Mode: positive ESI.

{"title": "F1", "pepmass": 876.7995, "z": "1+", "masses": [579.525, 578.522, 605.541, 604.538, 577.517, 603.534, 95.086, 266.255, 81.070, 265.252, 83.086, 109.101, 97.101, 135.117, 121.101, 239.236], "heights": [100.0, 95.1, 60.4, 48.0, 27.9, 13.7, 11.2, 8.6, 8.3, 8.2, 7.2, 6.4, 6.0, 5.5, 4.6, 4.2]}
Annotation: The ion is C55H106NO6+. Likely class: Glycerolipids. (p = 0.99). Retention 16.9 min. CE 25.
Peaks:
  81.070 C6H9+
  83.086 C6H11+
  95.086 C7H11+
  97.101 C7H13+
  109.101 C8H13+
  121.101 C9H13+
  135.117 C10H15+
  265.252 C18H33O+
  603.534 C39H71O4+
  605.541 C38H71NO4+•

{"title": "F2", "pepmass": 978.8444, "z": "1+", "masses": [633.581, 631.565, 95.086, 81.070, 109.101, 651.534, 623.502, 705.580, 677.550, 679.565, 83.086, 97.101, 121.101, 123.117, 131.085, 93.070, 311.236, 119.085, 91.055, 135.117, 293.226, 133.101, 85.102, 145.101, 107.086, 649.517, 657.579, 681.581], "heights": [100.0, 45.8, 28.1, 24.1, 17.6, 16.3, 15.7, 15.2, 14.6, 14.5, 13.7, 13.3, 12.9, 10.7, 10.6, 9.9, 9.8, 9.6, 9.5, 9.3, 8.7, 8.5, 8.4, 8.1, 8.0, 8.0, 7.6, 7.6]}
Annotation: C63H112NO6+; most likely C63H108O6 as [M+NH4]+. No structure assigned. Likely class: Glycerolipids. (p = 0.97). Retention 16.9 min. CE 25.
Peaks:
  81.070 C6H9+
  83.086 C6H11+
  85.102 C6H13+
  91.055 C7H7+
  93.070 C7H9+
  95.086 C7H11+
  97.101 C7H13+
  107.086 C8H11+
  109.101 C8H13+
  119.085 C9H11+
  121.101 C9H13+
  123.117 C9H15+
  131.085 C10H11+
  133.101 C10H13+
  135.117 C10H15+
  145.101 C11H13+
  623.502 C41H67O4+
  631.565 C41H75O4+
  633.581 C41H77O4+
  651.534 C43H71O4+
  677.550 C45H73O4+
  679.565 C45H75O4+
  681.581 C45H77O4+

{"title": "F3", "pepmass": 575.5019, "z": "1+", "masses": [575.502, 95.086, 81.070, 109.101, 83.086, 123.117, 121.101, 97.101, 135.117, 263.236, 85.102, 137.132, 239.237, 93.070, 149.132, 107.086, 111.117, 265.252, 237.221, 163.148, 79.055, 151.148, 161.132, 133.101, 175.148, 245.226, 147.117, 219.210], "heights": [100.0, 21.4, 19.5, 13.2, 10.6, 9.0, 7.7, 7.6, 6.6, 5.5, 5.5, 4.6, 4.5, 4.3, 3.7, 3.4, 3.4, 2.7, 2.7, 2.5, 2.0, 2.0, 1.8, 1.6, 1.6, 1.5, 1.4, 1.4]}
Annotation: The ion is C37H67O4+. Likely class: Glycerolipids. (p = 1.00). Retention 16.8 min. CE 25.
Peaks:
  79.055 C6H7+
  81.070 C6H9+
  83.086 C6H11+
  85.102 C6H13+
  93.070 C7H9+
  95.086 C7H11+
  97.101 C7H13+
  107.086 C8H11+
  109.101 C8H13+
  111.117 C8H15+
  121.101 C9H13+
  123.117 C9H15+
  133.101 C10H13+
  135.117 C10H15+
  137.132 C10H17+
  147.117 C11H15+
  149.132 C11H17+
  151.148 C11H19+
  161.132 C12H17+
  163.148 C12H19+
  175.148 C13H19+
  237.221 C16H29O+
  239.237 C16H31O+
  245.226 C18H29+
  575.502 precursor

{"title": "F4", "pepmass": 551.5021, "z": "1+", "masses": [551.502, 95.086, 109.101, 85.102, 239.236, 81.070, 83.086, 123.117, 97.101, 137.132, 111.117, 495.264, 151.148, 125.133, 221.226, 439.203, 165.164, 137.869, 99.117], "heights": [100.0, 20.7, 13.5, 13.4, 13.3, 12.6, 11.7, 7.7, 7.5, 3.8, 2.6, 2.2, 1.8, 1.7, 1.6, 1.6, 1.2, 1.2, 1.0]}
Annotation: The ion is C35H67O4+. Likely class: Glycerolipids. (p = 1.00). Retention 16.8 min. CE 25.
Peaks:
  81.070 C6H9+
  83.086 C6H11+
  85.102 C6H13+
  95.086 C7H11+
  97.101 C7H13+
  99.117 C7H15+
  109.101 C8H13+
  111.117 C8H15+
  123.117 C9H15+
  125.133 C9H17+
  137.132 C10H17+
  151.148 C11H19+
  165.164 C12H21+
  221.226 C16H29+
  239.236 C16H31O+
  551.502 precursor

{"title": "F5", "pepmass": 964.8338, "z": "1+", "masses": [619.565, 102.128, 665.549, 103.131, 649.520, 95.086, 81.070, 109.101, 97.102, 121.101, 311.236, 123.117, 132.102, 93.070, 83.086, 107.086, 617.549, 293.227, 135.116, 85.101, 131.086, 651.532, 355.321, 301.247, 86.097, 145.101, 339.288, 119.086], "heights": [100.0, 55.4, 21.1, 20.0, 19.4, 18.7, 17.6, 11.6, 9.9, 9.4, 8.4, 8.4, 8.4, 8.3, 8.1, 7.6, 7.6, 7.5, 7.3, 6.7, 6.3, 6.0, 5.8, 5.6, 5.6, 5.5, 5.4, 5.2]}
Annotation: The ion is C62H110NO6+. Likely class: Glycerolipids. (p = 1.00). Retention 16.9 min. CE 25.
Peaks:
  81.070 C6H9+
  83.086 C6H11+
  85.101 C6H13+
  93.070 C7H9+
  95.086 C7H11+
  97.102 C7H13+
  107.086 C8H11+
  109.101 C8H13+
  119.086 C9H11+
  121.101 C9H13+
  123.117 C9H15+
  131.086 C10H11+
  145.101 C11H13+
  293.227 C22H29+
  355.321 C22H43O3+
  619.565 C40H75O4+
  649.520 C43H69O4+
  665.549 C44H73O4+

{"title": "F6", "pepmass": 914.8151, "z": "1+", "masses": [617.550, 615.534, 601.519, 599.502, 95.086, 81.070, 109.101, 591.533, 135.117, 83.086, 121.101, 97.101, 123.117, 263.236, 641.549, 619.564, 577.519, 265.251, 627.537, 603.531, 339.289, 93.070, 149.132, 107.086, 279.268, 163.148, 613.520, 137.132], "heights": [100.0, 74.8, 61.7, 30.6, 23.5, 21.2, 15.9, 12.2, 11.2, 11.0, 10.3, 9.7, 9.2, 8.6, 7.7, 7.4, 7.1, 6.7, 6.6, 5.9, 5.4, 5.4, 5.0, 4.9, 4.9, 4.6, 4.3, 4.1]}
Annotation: triacylglycerol; TG 55:4; C58H104O6; [M+NH4]+. Retention 16.8 min. CE 25.
Peaks:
  81.070 C6H9+
  83.086 C6H11+
  93.070 C7H9+
  95.086 C7H11+
  97.101 C7H13+
  107.086 C8H11+
  109.101 C8H13+
  121.101 C9H13+
  123.117 C9H15+
  135.117 C10H15+
  137.132 C10H17+
  149.132 C11H17+
  163.148 C12H19+
  279.268 C19H35O+
  339.289 C21H39O3+
  577.519 C37H69O4+
  599.502 C39H67O4+
  601.519 C39H69O4+
  613.520 C40H69O4+
  615.534 C40H71O4+
  617.550 C40H73O4+
  627.537 C41H71O4+
  641.549 C42H73O4+

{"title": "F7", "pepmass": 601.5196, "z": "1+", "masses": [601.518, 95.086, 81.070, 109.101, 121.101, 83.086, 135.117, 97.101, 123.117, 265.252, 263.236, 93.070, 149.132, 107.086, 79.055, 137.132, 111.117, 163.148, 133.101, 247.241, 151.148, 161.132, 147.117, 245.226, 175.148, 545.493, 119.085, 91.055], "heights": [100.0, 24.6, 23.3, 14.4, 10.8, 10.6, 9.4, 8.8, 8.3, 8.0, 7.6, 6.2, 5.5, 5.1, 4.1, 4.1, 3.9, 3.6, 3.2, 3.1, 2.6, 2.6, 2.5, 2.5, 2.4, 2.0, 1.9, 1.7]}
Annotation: C39H69O4+; most likely C39H70O5 as [M+H-H2O]+. No structure assigned. Likely class: Glycerolipids. (p = 0.95). Retention 16.9 min. CE 25.
Peaks:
  79.055 C6H7+
  81.070 C6H9+
  83.086 C6H11+
  91.055 C7H7+
  93.070 C7H9+
  95.086 C7H11+
  97.101 C7H13+
  107.086 C8H11+
  109.101 C8H13+
  111.117 C8H15+
  119.085 C9H11+
  121.101 C9H13+
  123.117 C9H15+
  133.101 C10H13+
  135.117 C10H15+
  137.132 C10H17+
  147.117 C11H15+
  149.132 C11H17+
  151.148 C11H19+
  161.132 C12H17+
  163.148 C12H19+
  175.148 C13H19+
  245.226 C18H29+
  545.493 C36H65O3+ (loss of C3H4O)
  601.518 precursor

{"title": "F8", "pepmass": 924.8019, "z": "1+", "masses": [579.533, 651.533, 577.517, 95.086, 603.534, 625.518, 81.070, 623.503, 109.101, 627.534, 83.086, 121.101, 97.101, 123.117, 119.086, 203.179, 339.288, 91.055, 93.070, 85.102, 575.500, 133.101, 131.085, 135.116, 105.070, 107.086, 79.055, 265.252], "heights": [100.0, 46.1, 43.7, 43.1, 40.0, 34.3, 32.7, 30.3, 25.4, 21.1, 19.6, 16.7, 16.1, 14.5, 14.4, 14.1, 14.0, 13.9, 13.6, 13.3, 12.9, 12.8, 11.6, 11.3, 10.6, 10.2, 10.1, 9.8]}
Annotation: [M+NH4]+ of TG 56:6, C59H102O6 (rule-based lipid annotation). Retention 16.9 min. CE 25.
Peaks:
  79.055 C6H7+
  81.070 C6H9+
  83.086 C6H11+
  85.102 C6H13+
  91.055 C7H7+
  93.070 C7H9+
  95.086 C7H11+
  97.101 C7H13+
  105.070 C8H9+
  107.086 C8H11+
  109.101 C8H13+
  119.086 C9H11+
  121.101 C9H13+
  123.117 C9H15+
  131.085 C10H11+
  133.101 C10H13+
  135.116 C10H15+
  203.179 C15H23+
  265.252 C18H33O+
  603.534 C39H71O4+
  623.503 C41H67O4+
  625.518 C41H69O4+
  627.534 C41H71O4+
  651.533 C43H71O4+

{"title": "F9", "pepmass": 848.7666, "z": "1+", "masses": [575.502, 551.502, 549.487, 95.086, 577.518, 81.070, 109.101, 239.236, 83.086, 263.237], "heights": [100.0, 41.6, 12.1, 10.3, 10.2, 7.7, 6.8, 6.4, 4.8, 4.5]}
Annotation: Level 3: TG 50:2 | C53H98O6 | [M+NH4]+. Retention 16.9 min. CE 25.
Peaks:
  81.070 C6H9+
  83.086 C6H11+
  95.086 C7H11+
  109.101 C8H13+
  263.237 C18H31O+
  549.487 C35H65O4+
  551.502 C35H67O4+
  575.502 C37H67O4+
  577.518 C37H69O4+

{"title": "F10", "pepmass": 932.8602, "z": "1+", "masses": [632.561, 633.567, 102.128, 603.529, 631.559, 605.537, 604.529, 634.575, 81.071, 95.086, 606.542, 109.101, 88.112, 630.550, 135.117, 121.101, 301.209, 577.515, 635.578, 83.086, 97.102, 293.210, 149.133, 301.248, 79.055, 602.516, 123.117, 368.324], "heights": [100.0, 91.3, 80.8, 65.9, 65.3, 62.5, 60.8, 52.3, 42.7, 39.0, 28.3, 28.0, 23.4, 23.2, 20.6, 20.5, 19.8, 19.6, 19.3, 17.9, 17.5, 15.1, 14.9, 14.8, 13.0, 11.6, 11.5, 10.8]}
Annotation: The ion is C59H114NO6+. Likely class: Glycerolipids. (p = 0.97). Retention 16.8 min. CE 25.
Peaks:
  79.055 C6H7+
  81.071 C6H9+
  83.086 C6H11+
  95.086 C7H11+
  97.102 C7H13+
  109.101 C8H13+
  121.101 C9H13+
  123.117 C9H15+
  135.117 C10H15+
  149.133 C11H17+
  604.529 C38H70NO4+
  605.537 C38H71NO4+•
  632.561 C40H74NO4+

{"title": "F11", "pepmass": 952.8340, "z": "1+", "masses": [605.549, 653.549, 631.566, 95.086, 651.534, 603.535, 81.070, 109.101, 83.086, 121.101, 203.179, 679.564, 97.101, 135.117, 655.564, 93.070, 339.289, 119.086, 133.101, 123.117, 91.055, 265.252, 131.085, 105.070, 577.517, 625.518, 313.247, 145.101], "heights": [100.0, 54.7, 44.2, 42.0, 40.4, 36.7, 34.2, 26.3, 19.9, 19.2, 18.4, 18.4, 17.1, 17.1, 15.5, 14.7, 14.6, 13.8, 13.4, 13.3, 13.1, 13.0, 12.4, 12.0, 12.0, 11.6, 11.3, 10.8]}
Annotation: [M+NH4]+ of TG 58:6, C61H106O6 (rule-based lipid annotation). Retention 16.9 min. CE 25.
Peaks:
  81.070 C6H9+
  83.086 C6H11+
  91.055 C7H7+
  93.070 C7H9+
  95.086 C7H11+
  97.101 C7H13+
  105.070 C8H9+
  109.101 C8H13+
  119.086 C9H11+
  121.101 C9H13+
  123.117 C9H15+
  131.085 C10H11+
  133.101 C10H13+
  135.117 C10H15+
  145.101 C11H13+
  203.179 C15H23+
  339.289 C21H39O3+
  603.535 C39H71O4+
  605.549 C39H73O4+
  625.518 C41H69O4+
  631.566 C41H75O4+
  651.534 C43H71O4+
  653.549 C43H73O4+

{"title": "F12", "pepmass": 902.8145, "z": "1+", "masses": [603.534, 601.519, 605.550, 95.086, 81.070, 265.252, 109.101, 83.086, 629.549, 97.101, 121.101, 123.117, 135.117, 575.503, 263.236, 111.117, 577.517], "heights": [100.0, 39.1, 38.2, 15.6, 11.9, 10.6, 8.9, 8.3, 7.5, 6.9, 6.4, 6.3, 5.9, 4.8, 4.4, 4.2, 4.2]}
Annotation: Level 3: TG 54:3 | C57H104O6 | [M+NH4]+. Retention 16.9 min. CE 25.
Peaks:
  81.070 C6H9+
  83.086 C6H11+
  95.086 C7H11+
  97.101 C7H13+
  109.101 C8H13+
  111.117 C8H15+
  121.101 C9H13+
  123.117 C9H15+
  135.117 C10H15+
  265.252 C18H33O+
  575.503 C37H67O4+
  601.519 C39H69O4+
  603.534 C39H71O4+
  605.550 C39H73O4+
  629.549 C41H73O4+

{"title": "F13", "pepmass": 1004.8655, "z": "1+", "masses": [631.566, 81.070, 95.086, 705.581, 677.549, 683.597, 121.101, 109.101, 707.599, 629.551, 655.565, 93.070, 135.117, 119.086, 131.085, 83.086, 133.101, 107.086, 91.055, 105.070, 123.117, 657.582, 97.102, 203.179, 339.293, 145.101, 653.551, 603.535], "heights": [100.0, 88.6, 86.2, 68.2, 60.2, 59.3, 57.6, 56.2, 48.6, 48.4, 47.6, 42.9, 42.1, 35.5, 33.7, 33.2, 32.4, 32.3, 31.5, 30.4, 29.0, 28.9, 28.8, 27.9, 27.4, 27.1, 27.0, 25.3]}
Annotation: The ion is C65H114NO6+. Likely class: Glycerolipids. (p = 0.98). Retention 16.8 min. CE 25.
Peaks:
  81.070 C6H9+
  83.086 C6H11+
  91.055 C7H7+
  93.070 C7H9+
  95.086 C7H11+
  97.102 C7H13+
  105.070 C8H9+
  107.086 C8H11+
  109.101 C8H13+
  119.086 C9H11+
  121.101 C9H13+
  123.117 C9H15+
  131.085 C10H11+
  133.101 C10H13+
  135.117 C10H15+
  145.101 C11H13+
  203.179 C15H23+
  339.293 C24H37N+•
  603.535 C39H71O4+
  629.551 C41H73O4+
  631.566 C41H75O4+
  653.551 C43H73O4+
  655.565 C43H75O4+
  657.582 C43H77O4+
  677.549 C45H73O4+
  683.597 C45H79O4+
  705.581 C47H77O4+
  707.599 C47H79O4+

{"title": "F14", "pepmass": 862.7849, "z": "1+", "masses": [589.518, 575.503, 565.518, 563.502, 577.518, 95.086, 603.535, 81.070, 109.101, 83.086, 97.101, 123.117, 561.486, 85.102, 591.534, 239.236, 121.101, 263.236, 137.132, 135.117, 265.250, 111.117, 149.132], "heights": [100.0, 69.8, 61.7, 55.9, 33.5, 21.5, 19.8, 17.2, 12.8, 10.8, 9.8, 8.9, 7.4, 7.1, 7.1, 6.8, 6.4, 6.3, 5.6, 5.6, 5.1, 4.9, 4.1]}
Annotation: triacylglycerol; TG 51:2; C54H100O6; [M+NH4]+. Retention 16.8 min. CE 25.
Peaks:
  81.070 C6H9+
  83.086 C6H11+
  85.102 C6H13+
  95.086 C7H11+
  97.101 C7H13+
  109.101 C8H13+
  111.117 C8H15+
  121.101 C9H13+
  123.117 C9H15+
  135.117 C10H15+
  137.132 C10H17+
  149.132 C11H17+
  563.502 C36H67O4+
  565.518 C36H69O4+
  575.503 C37H67O4+
  577.518 C37H69O4+
  589.518 C38H69O4+
  591.534 C38H71O4+
  603.535 C39H71O4+

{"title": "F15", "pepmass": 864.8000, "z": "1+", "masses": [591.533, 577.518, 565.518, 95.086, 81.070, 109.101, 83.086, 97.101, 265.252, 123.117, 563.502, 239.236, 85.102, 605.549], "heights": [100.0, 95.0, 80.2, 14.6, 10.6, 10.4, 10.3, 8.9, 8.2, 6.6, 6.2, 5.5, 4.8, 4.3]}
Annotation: [M+NH4]+ of TG 51:1, C54H102O6 (rule-based lipid annotation). Retention 16.9 min. CE 25.
Peaks:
  81.070 C6H9+
  83.086 C6H11+
  85.102 C6H13+
  95.086 C7H11+
  97.101 C7H13+
  109.101 C8H13+
  123.117 C9H15+
  239.236 C16H31O+
  265.252 C18H33O+
  563.502 C36H67O4+
  591.533 C38H71O4+
  605.549 C39H73O4+

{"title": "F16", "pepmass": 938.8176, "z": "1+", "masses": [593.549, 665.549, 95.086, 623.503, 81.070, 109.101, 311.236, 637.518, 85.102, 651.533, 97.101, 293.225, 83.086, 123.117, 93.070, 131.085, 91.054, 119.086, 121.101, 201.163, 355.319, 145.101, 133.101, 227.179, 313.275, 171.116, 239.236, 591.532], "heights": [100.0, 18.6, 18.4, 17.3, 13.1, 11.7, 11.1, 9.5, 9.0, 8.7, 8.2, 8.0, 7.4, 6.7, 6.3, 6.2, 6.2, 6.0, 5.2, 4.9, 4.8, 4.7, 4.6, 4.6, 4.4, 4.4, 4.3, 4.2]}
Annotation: triacylglycerol; TG 57:6; C60H104O6; [M+NH4]+. Only the total of carbons and double bonds is known. Retention 16.8 min. CE 25.
Peaks:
  81.070 C6H9+
  83.086 C6H11+
  85.102 C6H13+
  91.054 C7H7+
  93.070 C7H9+
  95.086 C7H11+
  97.101 C7H13+
  109.101 C8H13+
  119.086 C9H11+
  121.101 C9H13+
  123.117 C9H15+
  131.085 C10H11+
  133.101 C10H13+
  145.101 C11H13+
  171.116 C13H15+
  201.163 C15H21+
  313.275 C19H37O3+
  593.549 C38H73O4+
  623.503 C41H67O4+
  637.518 C42H69O4+
  651.533 C43H71O4+
  665.549 C44H73O4+

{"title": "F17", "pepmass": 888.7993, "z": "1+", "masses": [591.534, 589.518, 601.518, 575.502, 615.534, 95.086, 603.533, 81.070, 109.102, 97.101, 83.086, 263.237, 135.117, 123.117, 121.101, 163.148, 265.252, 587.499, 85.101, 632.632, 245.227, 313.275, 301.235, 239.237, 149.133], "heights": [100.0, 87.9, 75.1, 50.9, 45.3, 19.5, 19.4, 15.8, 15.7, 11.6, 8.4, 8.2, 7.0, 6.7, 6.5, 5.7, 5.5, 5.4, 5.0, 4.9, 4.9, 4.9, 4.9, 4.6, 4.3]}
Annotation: Level 3: TG 53:3 | C56H102O6 | [M+NH4]+. Retention 16.8 min. CE 25.
Peaks:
  81.070 C6H9+
  83.086 C6H11+
  85.101 C6H13+
  95.086 C7H11+
  97.101 C7H13+
  109.102 C8H13+
  121.101 C9H13+
  123.117 C9H15+
  135.117 C10H15+
  149.133 C11H17+
  163.148 C12H19+
  239.237 C16H31O+
  245.227 C18H29+
  263.237 C18H31O+
  313.275 C19H37O3+
  575.502 C37H67O4+
  589.518 C38H69O4+
  591.534 C38H71O4+
  601.518 C39H69O4+
  615.534 C40H71O4+

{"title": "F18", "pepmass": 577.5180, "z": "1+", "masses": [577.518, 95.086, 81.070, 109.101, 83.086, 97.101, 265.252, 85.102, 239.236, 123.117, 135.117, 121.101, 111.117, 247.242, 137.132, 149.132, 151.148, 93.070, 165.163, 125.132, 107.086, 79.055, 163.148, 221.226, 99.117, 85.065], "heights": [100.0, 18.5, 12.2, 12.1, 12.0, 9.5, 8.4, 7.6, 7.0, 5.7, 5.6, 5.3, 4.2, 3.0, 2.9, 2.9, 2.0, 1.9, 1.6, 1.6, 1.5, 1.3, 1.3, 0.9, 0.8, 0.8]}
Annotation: The ion is C37H69O4+. Likely class: Glycerolipids. (p = 1.00). Retention 16.8 min. CE 25.
Peaks:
  79.055 C6H7+
  81.070 C6H9+
  83.086 C6H11+
  85.065 C5H9O+
  85.102 C6H13+
  93.070 C7H9+
  95.086 C7H11+
  97.101 C7H13+
  99.117 C7H15+
  107.086 C8H11+
  109.101 C8H13+
  111.117 C8H15+
  121.101 C9H13+
  123.117 C9H15+
  125.132 C9H17+
  135.117 C10H15+
  137.132 C10H17+
  149.132 C11H17+
  151.148 C11H19+
  163.148 C12H19+
  165.163 C12H21+
  221.226 C16H29+
  239.236 C16H31O+
  247.242 C18H31+
  577.518 precursor

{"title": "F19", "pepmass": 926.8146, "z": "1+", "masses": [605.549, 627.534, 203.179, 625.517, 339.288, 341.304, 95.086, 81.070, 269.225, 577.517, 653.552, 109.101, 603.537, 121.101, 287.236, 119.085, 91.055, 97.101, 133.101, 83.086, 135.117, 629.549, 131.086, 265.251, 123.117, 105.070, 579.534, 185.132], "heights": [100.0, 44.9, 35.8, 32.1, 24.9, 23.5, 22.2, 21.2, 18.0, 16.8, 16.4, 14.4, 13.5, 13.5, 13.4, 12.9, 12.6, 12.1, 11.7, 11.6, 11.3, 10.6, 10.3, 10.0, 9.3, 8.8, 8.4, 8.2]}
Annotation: triacylglycerol; TG 56:5; C59H104O6; [M+NH4]+. Retention 16.9 min. CE 25.
Peaks:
  81.070 C6H9+
  83.086 C6H11+
  91.055 C7H7+
  95.086 C7H11+
  97.101 C7H13+
  105.070 C8H9+
  109.101 C8H13+
  119.085 C9H11+
  121.101 C9H13+
  123.117 C9H15+
  131.086 C10H11+
  133.101 C10H13+
  135.117 C10H15+
  203.179 C15H23+
  579.534 C37H71O4+
  603.537 C39H71O4+
  605.549 C39H73O4+
  627.534 C41H71O4+
  653.552 C43H73O4+

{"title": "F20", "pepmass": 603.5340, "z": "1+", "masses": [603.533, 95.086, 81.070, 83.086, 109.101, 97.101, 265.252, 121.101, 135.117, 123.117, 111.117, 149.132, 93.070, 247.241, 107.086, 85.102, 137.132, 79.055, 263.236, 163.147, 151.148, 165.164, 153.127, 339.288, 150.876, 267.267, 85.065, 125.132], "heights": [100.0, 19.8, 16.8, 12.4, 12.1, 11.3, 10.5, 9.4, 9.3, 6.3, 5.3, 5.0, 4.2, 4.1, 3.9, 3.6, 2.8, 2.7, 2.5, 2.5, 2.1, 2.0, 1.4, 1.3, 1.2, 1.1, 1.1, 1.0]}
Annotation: The ion is C39H71O4+. Likely class: Glycerolipids. (p = 1.00). Retention 16.9 min. CE 25.
Peaks:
  79.055 C6H7+
  81.070 C6H9+
  83.086 C6H11+
  85.065 C5H9O+
  85.102 C6H13+
  93.070 C7H9+
  95.086 C7H11+
  97.101 C7H13+
  107.086 C8H11+
  109.101 C8H13+
  111.117 C8H15+
  121.101 C9H13+
  123.117 C9H15+
  125.132 C9H17+
  135.117 C10H15+
  137.132 C10H17+
  149.132 C11H17+
  151.148 C11H19+
  153.127 C10H17O+
  165.164 C12H21+
  265.252 C18H33O+
  603.533 precursor

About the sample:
Instrument: Thermo Q Exactive Plus Orbitrap
Sample metadata: method: positive mode, reversed phase C18; run type: pooled QC; material: Liver; chromatography: Reversed phase; ACQUITY UPLC CSH C18 (100 x 2.1mm,1.7um)
Dataset: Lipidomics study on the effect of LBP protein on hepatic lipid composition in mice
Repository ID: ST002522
